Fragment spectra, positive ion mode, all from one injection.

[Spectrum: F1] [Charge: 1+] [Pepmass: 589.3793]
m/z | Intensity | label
85.102 | 6 | C6H13+
97.102 | 16 | C7H13+
99.117 | 5 | C7H15+
111.117 | 21 | C8H15+
113.132 | 10 | C8H17+
125.132 | 9 | C9H17+
139.148 | 11 | C10H19+
165.057 | 13 | C6H13O3S+
179.073 | 22 | C7H15O3S+
180.077 | 4 | 
193.088 | 44 | C8H17O3S+
194.091 | 6 | 
195.211 | 8 | C14H27+
207.104 | 58 | C9H19O3S+
208.107 | 6 | 
211.100 | 5 | C8H19O4S+
221.120 | 53 | C10H21O3S+
222.124 | 11 | 
223.117 | 3 | 
225.113 | 4 | C12H17O4+
235.135 | 11 | C11H23O3S+
239.131 | 3 | 
277.182 | 100 | C14H29O3S+
278.186 | 16 | 
279.182 | 5 | 
295.195 | 18 | C14H31O4S+
296.197 | 4 | 
//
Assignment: The ion is C28H61O8S2+. (p = 0.96). Retention time: 4.7 min.

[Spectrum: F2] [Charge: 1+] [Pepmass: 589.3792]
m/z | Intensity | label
83.083 | 4 | 
85.101 | 8 | C6H13+
97.101 | 14 | C7H13+
99.117 | 10 | C7H15+
100.121 | 4 | 
111.117 | 12 | C8H15+
112.120 | 4 | 
113.131 | 7 | 
125.131 | 13 | C9H17+
127.147 | 3 | 
139.149 | 5 | C10H19+
165.057 | 14 | C6H13O3S+
179.072 | 26 | 
180.075 | 3 | 
193.087 | 42 | 
194.091 | 8 | 
195.208 | 3 | 
207.104 | 42 | C9H19O3S+
208.108 | 6 | 
209.096 | 4 | 
211.100 | 4 | C8H19O4S+
221.118 | 56 | C13H17O3+
222.121 | 11 | 
223.116 | 3 | 
225.109 | 4 | 
235.133 | 12 | C14H19O3+
239.127 | 7 | C13H19O4+
277.180 | 100 | C17H25O3+
278.185 | 9 | 
295.194 | 23 | C14H31O4S+
//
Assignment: The ion is C28H61O8S2+. (p = 0.96). Retention time: 4.7 min.

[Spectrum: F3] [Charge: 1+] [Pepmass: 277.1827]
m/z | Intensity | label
83.085 | 59 | C6H11+
85.101 | 54 | C6H13+
86.104 | 9 | 
89.026 | 6 | 
97.100 | 100 | C7H13+
99.121 | 17 | 
111.117 | 83 | C8H15+
112.112 | 8 | 
113.129 | 9 | 
114.137 | 7 | 
117.066 | 6 | 
125.132 | 60 | C9H17+
138.137 | 7 | 
139.149 | 33 | C10H19+
140.156 | 7 | 
165.054 | 71 | 
166.057 | 10 | 
171.137 | 6 | C10H19O2+
172.148 | 7 | 
179.076 | 32 | 
183.068 | 16 | 
193.087 | 39 | C8H17O3S+
195.202 | 7 | 
197.087 | 7 | 
199.106 | 9 | 
207.100 | 29 | 
209.095 | 7 | 
211.100 | 17 | 
212.107 | 7 | 
217.115 | 8 | 
217.200 | 10 | 
218.112 | 9 | 
219.173 | 6 | 
221.122 | 53 | C10H21O3S+
222.125 | 12 | 
235.140 | 13 | 
//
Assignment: The ion is C14H29O3S+. (p = 0.97). Retention time: 4.8 min.

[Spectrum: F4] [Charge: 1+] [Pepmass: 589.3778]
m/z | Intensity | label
83.087 | 4 | 
85.098 | 16 | 
86.107 | 4 | 
97.102 | 22 | C7H13+
99.114 | 5 | 
111.115 | 28 | 
113.129 | 13 | 
114.135 | 6 | 
125.132 | 19 | C9H17+
139.146 | 9 | 
140.151 | 7 | 
151.039 | 6 | C8H7O3+
153.160 | 4 | 
165.059 | 13 | C6H13O3S+
179.072 | 55 | C7H15O3S+
193.086 | 68 | C11H13O3+
194.092 | 8 | 
195.207 | 6 | 
196.214 | 5 | 
207.105 | 62 | C9H19O3S+
208.107 | 7 | 
211.098 | 7 | C11H15O4+
221.120 | 77 | C10H21O3S+
222.125 | 11 | 
223.120 | 9 | C10H23OS2+
235.135 | 26 | C11H23O3S+
235.167 | 5 | C15H23O2+
236.143 | 11 | 
239.140 | 7 | 
277.182 | 100 | C14H29O3S+
278.186 | 32 | 
279.181 | 9 | 
295.189 | 28 | C17H27O4+
297.193 | 5 | 
318.223 | 7 | 
369.170 | 5 | 
//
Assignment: The ion is C28H61O8S2+. (p = 0.96). Retention time: 4.8 min.

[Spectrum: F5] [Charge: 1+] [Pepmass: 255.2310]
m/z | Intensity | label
89.060 | 32 | 
115.101 | 21 | 
123.118 | 39 | C9H15+
127.144 | 17 | 
135.118 | 43 | 
219.210 | 28 | C16H27+
236.173 | 20 | 
237.220 | 100 | C16H29O+
238.219 | 42 | 
240.195 | 28 | 
253.300 | 13 | 
//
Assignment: Likely formula C16H30O2 ([M+H]+, ion C16H31O2+). (p = 0.95). Retention time: 4.9 min.

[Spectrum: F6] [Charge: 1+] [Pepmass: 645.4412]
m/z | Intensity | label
85.101 | 17 | C6H13+
97.100 | 19 | C7H13+
111.117 | 13 | C8H15+
113.134 | 9 | 
125.133 | 16 | C9H17+
127.149 | 13 | C9H19+
165.059 | 19 | C6H13O3S+
167.185 | 6 | 
179.075 | 33 | 
181.066 | 6 | C10H13OS+
185.154 | 6 | C11H21O2+
193.090 | 23 | C8H17O3S+
207.106 | 26 | C9H19O3S+
208.107 | 7 | 
221.120 | 35 | C10H21O3S+
222.129 | 7 | 
223.239 | 9 | 
225.111 | 5 | C12H17O4+
235.136 | 32 | C11H23O3S+
239.129 | 13 | 
249.147 | 22 | C15H21O3+
250.153 | 5 | 
251.145 | 6 | C15H23OS+
253.150 | 8 | 
262.146 | 7 | 
263.173 | 9 | 
265.137 | 6 | 
265.176 | 4 | 
273.252 | 5 | 
305.212 | 100 | 
306.221 | 20 | 
307.215 | 10 | 
322.295 | 5 | 
323.224 | 23 | 
367.190 | 23 | 
368.186 | 6 | 
//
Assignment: The ion is C32H69O8S2+. (p = 0.95). Retention time: 5.3 min.

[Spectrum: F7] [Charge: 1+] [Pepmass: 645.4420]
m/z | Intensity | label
81.067 | 6 | 
85.100 | 8 | C6H13+
97.101 | 9 | C7H13+
99.117 | 17 | C7H15+
111.117 | 20 | C8H15+
113.135 | 9 | 
123.079 | 6 | C8H11O+
125.129 | 8 | 
127.149 | 20 | 
139.146 | 14 | 
141.164 | 7 | C10H21+
165.055 | 23 | C9H9O3+
179.074 | 27 | C7H15O3S+
183.066 | 9 | C9H11O4+
193.090 | 20 | C8H17O3S+
207.105 | 35 | C9H19O3S+
208.108 | 6 | 
211.097 | 10 | C11H15O4+
221.121 | 68 | C10H21O3S+
222.123 | 7 | 
223.116 | 7 | 
223.241 | 7 | C16H31+
235.136 | 25 | C11H23O3S+
236.138 | 9 | 
239.129 | 6 | C10H23O4S+
249.153 | 66 | C12H25O3S+
263.163 | 10 | C16H23O3+
264.172 | 5 | 
305.213 | 100 | 
306.219 | 10 | 
307.215 | 7 | 
323.222 | 27 | 
324.222 | 6 | 
367.181 | 10 | 
368.187 | 11 | 
615.390 | 6 | 
//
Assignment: The ion is C32H69O8S2+. (p = 0.95). Retention time: 5.4 min.

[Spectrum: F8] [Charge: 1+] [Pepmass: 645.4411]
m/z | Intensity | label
85.102 | 24 | C6H13+
97.098 | 19 | 
99.117 | 18 | C7H15+
113.133 | 17 | C8H17+
125.135 | 17 | 
127.149 | 22 | C9H19+
151.038 | 9 | C8H7O3+
165.056 | 11 | C6H13O3S+
171.103 | 13 | 
179.074 | 50 | C7H15O3S+
191.111 | 10 | C9H19O2S+
193.087 | 16 | C8H17O3S+
207.105 | 96 | C9H19O3S+
221.121 | 74 | C10H21O3S+
223.124 | 9 | 
223.242 | 12 | C16H31+
225.111 | 17 | C12H17O4+
226.009 | 13 | 
226.125 | 10 | 
227.130 | 10 | 
235.136 | 45 | C11H23O3S+
236.146 | 20 | 
237.131 | 15 | 
239.126 | 14 | C13H19O4+
249.153 | 53 | C12H25O3S+
263.169 | 15 | C13H27O3S+
305.213 | 100 | C16H33O3S+
306.216 | 33 | 
307.216 | 13 | 
323.220 | 45 | C19H31O4+
325.234 | 11 | 
367.190 | 38 | 
368.187 | 12 | 
369.197 | 10 | 
384.263 | 13 | 
643.398 | 12 | 
//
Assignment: The ion is C32H69O8S2+. (p = 0.95). Retention time: 5.4 min.

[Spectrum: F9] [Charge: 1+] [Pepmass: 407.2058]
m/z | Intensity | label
327.250 | 100 | C17H36NaO4+
328.252 | 15 | 
407.205 | 11 | precursor
//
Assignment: Likely formula C17H36O7S ([M+Na]+, ion C17H36NaO7S+). Likely class: Organic sulfuric acids and derivatives. (p = 0.94). Retention time: 5.4 min.
Ranked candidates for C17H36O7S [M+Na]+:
- 2-[2-(2-undecoxyethoxy)ethoxy]ethyl hydrogen sulfate, CCCCCCCCCCCOCCOCCOCCOS(=O)(=O)O: 0.46
- something else: 0.54

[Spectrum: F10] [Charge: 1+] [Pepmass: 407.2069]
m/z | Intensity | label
327.249 | 100 | C17H36NaO4+
328.251 | 13 | 
407.204 | 18 | precursor
//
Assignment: Likely formula C17H36O7S ([M+Na]+, ion C17H36NaO7S+). Likely class: Organic sulfuric acids and derivatives. (p = 0.94). Retention time: 5.5 min.
Ranked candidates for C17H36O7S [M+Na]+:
- 2-[2-(2-undecoxyethoxy)ethoxy]ethyl hydrogen sulfate, CCCCCCCCCCCOCCOCCOCCOS(=O)(=O)O: 0.46
- something else: 0.54

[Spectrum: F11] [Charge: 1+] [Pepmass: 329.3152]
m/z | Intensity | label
268.263 | 100 | C17H34NO+
269.267 | 22 | 
327.254 | 3 | 
329.316 | 58 | precursor
//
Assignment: The ion is C19H41N2O2+. (p = 0.93). Retention time: 5.5 min.
Ranked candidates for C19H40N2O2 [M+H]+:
- N,N-dimethyl-3-(tetradecanoylamino)propan-1-amine oxide, CCCCCCCCCCCCCC(=O)NCCC[N+](C)(C)[O-]: 0.30
- N-[2-(2-hydroxyethylamino)ethyl]pentadecanamide, CCCCCCCCCCCCCCC(=O)NCCNCCO: 0.04
- something else: 0.66

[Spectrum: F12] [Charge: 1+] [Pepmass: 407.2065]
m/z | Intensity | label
327.250 | 100 | C17H36NaO4+
328.253 | 17 | 
407.209 | 12 | precursor
//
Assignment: Likely formula C17H36O7S ([M+Na]+, ion C17H36NaO7S+). Likely class: Organic sulfuric acids and derivatives. (p = 0.94). Retention time: 5.5 min.
Ranked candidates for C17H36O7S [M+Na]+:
- 2-[2-(2-undecoxyethoxy)ethoxy]ethyl hydrogen sulfate, CCCCCCCCCCCOCCOCCOCCOS(=O)(=O)O: 0.46
- something else: 0.54

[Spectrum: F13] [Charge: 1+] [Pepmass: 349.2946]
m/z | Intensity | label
87.046 | 2 | 
89.059 | 16 | 
97.095 | 4 | 
107.070 | 4 | C4H11O3+
111.113 | 3 | 
113.131 | 3 | 
133.047 | 2 | 
133.086 | 15 | 
134.089 | 4 | 
151.096 | 2 | C6H15O4+
155.180 | 3 | C11H23+
177.112 | 11 | 
195.123 | 52 | C8H19O5+
196.127 | 3 | 
243.232 | 6 | C15H31O2+
305.268 | 4 | C17H37O4+
349.295 | 100 | precursor
//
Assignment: Likely formula C19H40O5 ([M+H]+, ion C19H41O5+). Likely class: Organooxygen compounds. (p = 0.94). Retention time: 5.6 min.
Ranked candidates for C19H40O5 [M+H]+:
- 2-[2-[2-(2-undecoxyethoxy)ethoxy]ethoxy]ethanol, CCCCCCCCCCCOCCOCCOCCOCCO: 0.07
- 2-[2-[2-(2-undecan-2-yloxyethoxy)ethoxy]ethoxy]ethanol, CCCCCCCCCC(C)OCCOCCOCCOCCO: 0.06
- something else: 0.87

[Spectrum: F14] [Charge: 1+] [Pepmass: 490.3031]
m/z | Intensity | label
89.062 | 8 | 
91.083 | 3 | 
133.092 | 14 | 
177.113 | 5 | 
195.124 | 5 | C8H19O5+
199.207 | 4 | 
239.147 | 14 | 
243.228 | 3 | 
393.319 | 100 | C21H45O6+
394.325 | 25 | 
395.328 | 7 | 
410.347 | 73 | 
411.346 | 17 | 
412.353 | 5 | 
473.280 | 5 | C21H45O9S+
//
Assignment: Likely formula C21H44O9S ([M+NH4]+, ion C21H48NO9S+). Likely class: Organic sulfuric acids and derivatives. (p = 0.92). Retention time: 5.6 min.
Ranked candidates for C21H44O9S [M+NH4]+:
- CCCCCCCCCCCOCCOCCOCCOCCOCCOS(=O)(=O)O (in silico): 0.17
- something else: 0.83

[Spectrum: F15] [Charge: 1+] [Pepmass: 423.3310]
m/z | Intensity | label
83.086 | 3 | C6H11+
89.059 | 19 | C4H9O2+
115.078 | 3 | 
117.090 | 4 | C6H13O2+
133.085 | 62 | C6H13O3+
135.044 | 3 | C8H7O2+
135.099 | 3 | 
141.162 | 3 | 
177.113 | 35 | C8H17O4+
178.116 | 2 | 
185.189 | 6 | C12H25O+
187.196 | 3 | 
195.128 | 5 | 
198.990 | 5 | 
221.137 | 9 | C10H21O5+
229.216 | 18 | C14H29O2+
230.214 | 2 | 
239.147 | 9 | C10H23O6+
248.173 | 3 | 
273.240 | 9 | C16H33O3+
274.243 | 3 | 
279.197 | 2 | 
283.175 | 40 | C12H27O7+
284.173 | 3 | 
296.340 | 3 | 
335.283 | 5 | 
336.272 | 3 | 
343.168 | 4 | 
347.158 | 3 | 
361.165 | 11 | 
379.184 | 8 | 
379.294 | 7 | 
380.191 | 2 | 
397.205 | 2 | 
402.812 | 2 | 
423.331 | 100 | precursor
//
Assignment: Likely formula C22H46O7 ([M+H]+, ion C22H47O7+). Likely class: Organooxygen compounds. (p = 0.95). Retention time: 5.9 min.
Ranked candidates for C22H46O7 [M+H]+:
- CCCCCCCCCCOCCOCCOCCOCCOCCOCCO: 0.47
- CC(C)CCCCCCCOCCOCCOCCOCCOCCOCCO: 0.04
- CCCCCC(CCC)COCCOCCOCCOCCOCCOCCO: 0.04
- something else: 0.45

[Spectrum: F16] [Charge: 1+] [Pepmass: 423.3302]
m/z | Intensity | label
84.080 | 3 | 
85.095 | 2 | 
89.059 | 36 | C4H9O2+
91.031 | 2 | 
93.066 | 2 | 
107.071 | 3 | C4H11O3+
133.085 | 51 | C6H13O3+
134.093 | 3 | 
135.084 | 2 | 
141.158 | 3 | 
161.118 | 3 | C8H17O3+
177.114 | 39 | 
178.118 | 3 | 
183.102 | 2 | 
185.191 | 14 | C12H25O+
195.123 | 3 | C8H19O5+
198.989 | 2 | 
199.138 | 3 | 
209.113 | 2 | 
221.134 | 6 | 
224.107 | 2 | 
229.215 | 28 | C14H29O2+
230.224 | 2 | 
239.145 | 4 | 
273.243 | 15 | C16H33O3+
274.245 | 6 | 
283.175 | 39 | C12H27O7+
284.177 | 4 | 
322.304 | 3 | 
335.284 | 9 | 
361.174 | 2 | 
379.175 | 9 | 
379.297 | 4 | 
380.312 | 2 | 
398.189 | 2 | 
423.333 | 100 | precursor
//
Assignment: Likely formula C22H46O7 ([M+H]+, ion C22H47O7+). Likely class: Organooxygen compounds. (p = 0.95). Retention time: 6.0 min.
Ranked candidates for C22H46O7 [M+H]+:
- CCCCCCCCCCOCCOCCOCCOCCOCCOCCO: 0.47
- CC(C)CCCCCCCOCCOCCOCCOCCOCCOCCO: 0.04
- CCCCCC(CCC)COCCOCCOCCOCCOCCOCCO: 0.04
- something else: 0.45

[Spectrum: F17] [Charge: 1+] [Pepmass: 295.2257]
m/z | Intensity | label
93.071 | 9 | 
97.064 | 7 | C6H9O+
99.079 | 9 | 
107.082 | 8 | 
111.081 | 9 | C7H11O+
119.063 | 12 | 
123.115 | 5 | C9H15+
135.109 | 6 | 
137.095 | 8 | C9H13O+
149.128 | 17 | 
161.135 | 19 | 
162.133 | 7 | 
163.112 | 5 | C11H15O+
165.128 | 14 | C11H17O+
168.112 | 6 | 
173.129 | 9 | 
175.144 | 7 | 
179.142 | 28 | C12H19O+
184.149 | 8 | 
187.141 | 9 | 
189.133 | 12 | 
199.157 | 15 | 
207.139 | 9 | C13H19O2+
209.114 | 9 | 
219.204 | 6 | 
237.226 | 7 | 
238.114 | 6 | 
249.049 | 6 | 
255.236 | 7 | 
259.209 | 5 | 
261.170 | 5 | 
271.102 | 6 | 
277.217 | 100 | C18H29O2+
278.217 | 20 | 
293.204 | 9 | 
295.228 | 33 | precursor
//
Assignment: The ion is C18H31O3+. (p = 1.00). Retention time: 6.1 min.

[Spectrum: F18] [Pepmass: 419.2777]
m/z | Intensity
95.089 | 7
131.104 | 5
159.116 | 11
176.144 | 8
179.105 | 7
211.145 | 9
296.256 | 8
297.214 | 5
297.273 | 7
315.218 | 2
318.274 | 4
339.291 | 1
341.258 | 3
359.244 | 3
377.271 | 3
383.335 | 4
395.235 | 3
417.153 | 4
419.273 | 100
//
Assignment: Unassigned. Retention time: 6.5 min.

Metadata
Organism or sample type: Homo sapiens
Acquired on: maXis
Preparation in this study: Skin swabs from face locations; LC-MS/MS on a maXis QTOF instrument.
Sample metadata: material: facial skin swab; time: day 14, 84 hours after use; treatment: Colgate facial cleanser
Data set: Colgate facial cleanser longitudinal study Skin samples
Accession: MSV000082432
